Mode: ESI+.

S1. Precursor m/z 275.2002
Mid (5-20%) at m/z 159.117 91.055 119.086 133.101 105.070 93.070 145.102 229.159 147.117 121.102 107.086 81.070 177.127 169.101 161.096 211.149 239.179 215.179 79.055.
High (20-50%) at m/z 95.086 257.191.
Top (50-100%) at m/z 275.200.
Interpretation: Ion formula C18H27O2+; adduct and structure open. Possibly formed in the source. Observed at 4.3 min.
Assigned peaks: m/z 79.055 C6H7+ | m/z 81.070 C6H9+ | m/z 91.055 C7H7+ | m/z 93.070 C7H9+ | m/z 95.086 C7H11+ | m/z 105.070 C8H9+ | m/z 107.086 C8H11+ | m/z 119.086 C9H11+ | m/z 145.102 C11H13+ | m/z 159.117 C12H15+ | m/z 161.096 C11H13O+ | m/z 177.127 C12H17O+ (loss of C6H10O) | m/z 211.149 C16H19+ (loss of C2H8O2) | m/z 215.179 C16H23+ (loss of C2H4O2) | m/z 229.159 C16H21O+ (loss of C2H6O) | m/z 239.179 C18H23+ (loss of 2 H2O) | m/z 257.191 C18H25O+ (loss of H2O) | m/z 275.200 precursor

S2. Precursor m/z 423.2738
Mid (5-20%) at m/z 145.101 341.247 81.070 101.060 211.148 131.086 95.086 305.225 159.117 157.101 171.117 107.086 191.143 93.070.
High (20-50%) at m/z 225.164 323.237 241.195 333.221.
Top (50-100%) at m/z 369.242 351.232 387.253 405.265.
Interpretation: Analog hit: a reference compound | CC(CCC(=O)O)C1CCC2C3C(=O)C(O)C4CC(O)CCC4(C)C3CCC12C | [M+H]+ | delta +15.9949 | +O. Formula C24H38O6, [M+H]+. Treat the relationship as a lead only. Observed at 4.3 min.
Assigned peaks: m/z 81.070 C6H9+ | m/z 93.070 C7H9+ | m/z 95.086 C7H11+ | m/z 107.086 C8H11+ | m/z 131.086 C10H11+ | m/z 145.101 C11H13+ | m/z 157.101 C12H13+ | m/z 159.117 C12H15+ | m/z 171.117 C13H15+ | m/z 211.148 C16H19+ | m/z 225.164 C17H21+ | m/z 323.237 C23H31O+ | m/z 333.221 C24H29O+ (loss of H10O5) | m/z 341.247 C23H33O2+ (loss of CH6O4) | m/z 351.232 C24H31O2+ (loss of H8O4) | m/z 369.242 C24H33O3+ (loss of 3 H2O) | m/z 387.253 C24H35O4+ (loss of 2 H2O) | m/z 405.265 C24H37O5+ (loss of H2O)

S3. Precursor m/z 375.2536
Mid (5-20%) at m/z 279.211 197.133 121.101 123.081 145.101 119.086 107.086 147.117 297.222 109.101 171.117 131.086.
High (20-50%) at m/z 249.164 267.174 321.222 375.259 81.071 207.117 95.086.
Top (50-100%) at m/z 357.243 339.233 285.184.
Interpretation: Ion formula C23H35O4+; adduct and structure open. Observed at 4.3 min.
Assigned peaks: m/z 81.071 C6H9+ | m/z 95.086 C7H11+ | m/z 107.086 C8H11+ | m/z 109.101 C8H13+ | m/z 119.086 C9H11+ | m/z 123.081 C8H11O+ | m/z 131.086 C10H11+ | m/z 145.101 C11H13+ | m/z 171.117 C13H15+ | m/z 197.133 C15H17+ | m/z 279.211 C21H27+ (loss of C2H8O4) | m/z 297.222 C21H29O+ (loss of C2H6O3) | m/z 321.222 C23H29O+ (loss of 3 H2O) | m/z 339.233 C23H31O2+ (loss of 2 H2O) | m/z 357.243 C23H33O3+ (loss of H2O)

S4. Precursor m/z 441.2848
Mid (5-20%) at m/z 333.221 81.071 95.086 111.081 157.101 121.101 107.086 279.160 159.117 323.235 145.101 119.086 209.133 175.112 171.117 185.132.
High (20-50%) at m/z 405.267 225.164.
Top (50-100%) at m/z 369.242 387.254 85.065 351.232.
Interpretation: Ion C24H41O7+, likely [M+H]+ of C24H40O7; structure open. Likely class: Steroids and steroid derivatives. Observed at 4.4 min.
Assigned peaks: m/z 81.071 C6H9+ | m/z 85.065 C5H9O+ | m/z 95.086 C7H11+ | m/z 107.086 C8H11+ | m/z 111.081 C7H11O+ | m/z 119.086 C9H11+ | m/z 145.101 C11H13+ | m/z 157.101 C12H13+ | m/z 159.117 C12H15+ | m/z 171.117 C13H15+ | m/z 175.112 C12H15O+ | m/z 185.132 C14H17+ | m/z 209.133 C16H17+ | m/z 225.164 C17H21+ | m/z 279.160 C16H23O4+ | m/z 351.232 C24H31O2+ (loss of H10O5) | m/z 369.242 C24H33O3+ (loss of H8O4) | m/z 387.254 C24H35O4+ (loss of 3 H2O)
Chance of each structure for C24H40O7 [M+H]+: CC(CCC(=O)O)C1CCC2C3C(O)CC4CC(O)CC(O)(O)C4(C)C3CC(O)C12C: 0.05 | CC(CCC(=O)O)C1CCC2C3C(O)C(O)C4CC(O)C(O)CC4(C)C3CC(O)C12C (in silico): 0.05 | CC(CCC(=O)O)C1CCC2C3C(CC(O)C12C)C1(C)CCC(O)(O)CC1CC3(O)O: 0.04 | not listed: 0.86

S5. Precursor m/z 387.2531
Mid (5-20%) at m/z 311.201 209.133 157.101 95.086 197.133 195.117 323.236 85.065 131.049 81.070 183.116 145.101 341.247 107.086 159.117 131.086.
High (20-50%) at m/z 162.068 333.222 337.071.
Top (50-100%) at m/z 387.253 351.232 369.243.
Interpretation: Ion formula C24H35O4+; adduct and structure open. Likely class: Steroids and steroid derivatives. Observed at 4.4 min.
Assigned peaks: m/z 81.070 C6H9+ | m/z 85.065 C5H9O+ | m/z 95.086 C7H11+ | m/z 107.086 C8H11+ | m/z 131.049 C9H7O+ | m/z 131.086 C10H11+ | m/z 145.101 C11H13+ | m/z 157.101 C12H13+ | m/z 159.117 C12H15+ | m/z 162.068 C10H10O2+• | m/z 183.116 C14H15+ | m/z 195.117 C15H15+ | m/z 197.133 C15H17+ | m/z 209.133 C16H17+ | m/z 311.201 C21H27O2+ (loss of C3H8O2) | m/z 333.222 C24H29O+ (loss of 3 H2O) | m/z 351.232 C24H31O2+ (loss of 2 H2O) | m/z 369.243 C24H33O3+ (loss of H2O) | m/z 387.253 precursor

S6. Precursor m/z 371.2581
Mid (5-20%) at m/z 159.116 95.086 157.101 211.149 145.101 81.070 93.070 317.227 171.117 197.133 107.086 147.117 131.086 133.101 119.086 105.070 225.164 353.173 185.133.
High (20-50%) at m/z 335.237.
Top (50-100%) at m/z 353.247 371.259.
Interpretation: Ion formula C24H35O3+; adduct and structure open. Likely class: Steroids and steroid derivatives. Observed at 4.4 min.
Assigned peaks: m/z 81.070 C6H9+ | m/z 93.070 C7H9+ | m/z 95.086 C7H11+ | m/z 105.070 C8H9+ | m/z 107.086 C8H11+ | m/z 119.086 C9H11+ | m/z 131.086 C10H11+ | m/z 145.101 C11H13+ | m/z 157.101 C12H13+ | m/z 159.116 C12H15+ | m/z 171.117 C13H15+ | m/z 185.133 C14H17+ | m/z 197.133 C15H17+ | m/z 211.149 C16H19+ | m/z 225.164 C17H21+ | m/z 317.227 C24H29+ (loss of 3 H2O) | m/z 335.237 C24H31O+ (loss of 2 H2O) | m/z 353.247 C24H33O2+ (loss of H2O) | m/z 371.259 precursor

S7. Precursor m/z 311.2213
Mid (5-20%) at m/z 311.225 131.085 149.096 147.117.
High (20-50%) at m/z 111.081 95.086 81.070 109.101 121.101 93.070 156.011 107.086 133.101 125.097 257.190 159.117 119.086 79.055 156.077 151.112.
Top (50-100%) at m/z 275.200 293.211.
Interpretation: Ion formula C18H31O4+; adduct and structure open. Likely class: Fatty Acyls. Observed at 4.4 min.
Assigned peaks: m/z 79.055 C6H7+ | m/z 81.070 C6H9+ | m/z 93.070 C7H9+ | m/z 95.086 C7H11+ | m/z 107.086 C8H11+ | m/z 109.101 C8H13+ | m/z 111.081 C7H11O+ | m/z 119.086 C9H11+ | m/z 125.097 C8H13O+ | m/z 131.085 C10H11+ | m/z 149.096 C10H13O+ | m/z 151.112 C10H15O+ | m/z 159.117 C12H15+ | m/z 257.190 C18H25O+ (loss of 3 H2O) | m/z 275.200 C18H27O2+ (loss of 2 H2O) | m/z 293.211 C18H29O3+ (loss of H2O) | m/z 311.225 precursor

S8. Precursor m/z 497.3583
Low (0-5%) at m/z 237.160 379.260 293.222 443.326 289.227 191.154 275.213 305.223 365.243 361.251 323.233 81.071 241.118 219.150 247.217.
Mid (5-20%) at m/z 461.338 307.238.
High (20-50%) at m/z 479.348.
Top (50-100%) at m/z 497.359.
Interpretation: Ion C27H49N2O6+, likely [M+H]+ of C27H48N2O6; structure open. Observed at 4.4 min.
Assigned peaks: m/z 237.160 C13H21N2O2+ | m/z 289.227 C18H29N2O+ | m/z 307.238 C18H31N2O2+ | m/z 379.260 C21H35N2O4+ | m/z 461.338 C27H45N2O4+ (loss of 2 H2O) | m/z 479.348 C27H47N2O5+ (loss of H2O) | m/z 497.359 precursor

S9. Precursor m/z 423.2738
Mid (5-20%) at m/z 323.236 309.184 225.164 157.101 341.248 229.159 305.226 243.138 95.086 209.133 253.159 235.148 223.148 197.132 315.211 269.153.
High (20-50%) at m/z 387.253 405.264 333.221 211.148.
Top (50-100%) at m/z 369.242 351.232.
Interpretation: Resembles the [M+H]+ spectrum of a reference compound (CCC(CO)OC(=O)CCC(C)C1CCC2C3C(=O)CC4CC(O)CCC4(C)C3CC(=O)C12C, m/z 477.3211); the precursor differs by -C4H6. That gives C24H38O6 ([M+H]+). The formula is firmer than the structure. Observed at 4.4 min.
Assigned peaks: m/z 95.086 C7H11+ | m/z 157.101 C12H13+ | m/z 197.132 C15H17+ | m/z 209.133 C16H17+ | m/z 211.148 C16H19+ | m/z 223.148 C17H19+ | m/z 229.159 C16H21O+ | m/z 333.221 C24H29O+ (loss of H10O5) | m/z 341.248 C23H33O2+ (loss of CH6O4) | m/z 351.232 C24H31O2+ (loss of H8O4) | m/z 369.242 C24H33O3+ (loss of 3 H2O) | m/z 387.253 C24H35O4+ (loss of 2 H2O) | m/z 405.264 C24H37O5+ (loss of H2O)

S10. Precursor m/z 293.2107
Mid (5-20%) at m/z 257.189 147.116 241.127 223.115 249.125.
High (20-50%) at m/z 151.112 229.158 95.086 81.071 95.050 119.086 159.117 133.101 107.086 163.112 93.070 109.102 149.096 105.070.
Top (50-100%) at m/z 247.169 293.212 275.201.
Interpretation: Ion formula C18H29O3+; adduct and structure open. Observed at 4.4 min.
Assigned peaks: m/z 81.071 C6H9+ | m/z 93.070 C7H9+ | m/z 95.050 C6H7O+ | m/z 95.086 C7H11+ | m/z 105.070 C8H9+ | m/z 107.086 C8H11+ | m/z 109.102 C8H13+ | m/z 119.086 C9H11+ | m/z 149.096 C10H13O+ | m/z 151.112 C10H15O+ | m/z 159.117 C12H15+ | m/z 163.112 C11H15O+ | m/z 229.158 C16H21O+ (loss of C2H8O2) | m/z 247.169 C16H23O2+ (loss of C2H6O) | m/z 275.201 C18H27O2+ (loss of H2O) | m/z 293.212 precursor

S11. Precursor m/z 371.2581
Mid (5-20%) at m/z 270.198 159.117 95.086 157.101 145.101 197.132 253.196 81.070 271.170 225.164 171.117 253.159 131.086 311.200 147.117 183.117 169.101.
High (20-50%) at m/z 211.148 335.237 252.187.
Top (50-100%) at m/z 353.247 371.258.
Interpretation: Ion formula C24H35O3+; adduct and structure open. Likely class: Steroids and steroid derivatives. Observed at 4.5 min.
Assigned peaks: m/z 81.070 C6H9+ | m/z 95.086 C7H11+ | m/z 131.086 C10H11+ | m/z 145.101 C11H13+ | m/z 157.101 C12H13+ | m/z 159.117 C12H15+ | m/z 169.101 C13H13+ | m/z 171.117 C13H15+ | m/z 183.117 C14H15+ | m/z 197.132 C15H17+ | m/z 211.148 C16H19+ | m/z 225.164 C17H21+ | m/z 252.187 C19H24+• | m/z 253.159 C18H21O+ | m/z 253.196 C19H25+ | m/z 270.198 C19H26O+• | m/z 271.170 C18H23O2+ | m/z 311.200 C21H27O2+ (loss of C3H8O) | m/z 335.237 C24H31O+ (loss of 2 H2O) | m/z 353.247 C24H33O2+ (loss of H2O) | m/z 371.258 precursor

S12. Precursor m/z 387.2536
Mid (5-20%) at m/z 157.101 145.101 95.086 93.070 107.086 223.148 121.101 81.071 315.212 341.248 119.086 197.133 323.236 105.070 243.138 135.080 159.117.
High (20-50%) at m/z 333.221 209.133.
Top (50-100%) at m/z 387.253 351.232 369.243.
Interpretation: Ion formula C24H35O4+; adduct and structure open. Likely class: Steroids and steroid derivatives. Observed at 4.5 min.
Assigned peaks: m/z 81.071 C6H9+ | m/z 93.070 C7H9+ | m/z 95.086 C7H11+ | m/z 105.070 C8H9+ | m/z 107.086 C8H11+ | m/z 119.086 C9H11+ | m/z 135.080 C9H11O+ | m/z 145.101 C11H13+ | m/z 157.101 C12H13+ | m/z 159.117 C12H15+ | m/z 197.133 C15H17+ | m/z 209.133 C16H17+ | m/z 223.148 C17H19+ | m/z 243.138 C16H19O2+ | m/z 315.212 C24H27+ (loss of H8O4) | m/z 333.221 C24H29O+ (loss of 3 H2O) | m/z 341.248 C23H33O2+ (loss of CH2O2) | m/z 351.232 C24H31O2+ (loss of 2 H2O) | m/z 369.243 C24H33O3+ (loss of H2O) | m/z 387.253 precursor

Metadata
Organism or sample type: Mus musculus
Mass spectrometer: Q Exactive
Study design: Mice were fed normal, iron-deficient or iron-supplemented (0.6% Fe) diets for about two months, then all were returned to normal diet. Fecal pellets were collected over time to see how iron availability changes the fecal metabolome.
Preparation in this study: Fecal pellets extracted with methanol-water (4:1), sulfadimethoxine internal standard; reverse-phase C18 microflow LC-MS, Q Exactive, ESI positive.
Run details: extract: methanol-water (4:1); material: feces; treatment: iron-supplemented diet (0.6% Fe); method: C18 reverse phase, ESI positive, Q Exactive, microflow; time: day 33; health: healthy
Study: 09182020 Mouse diet study microflow
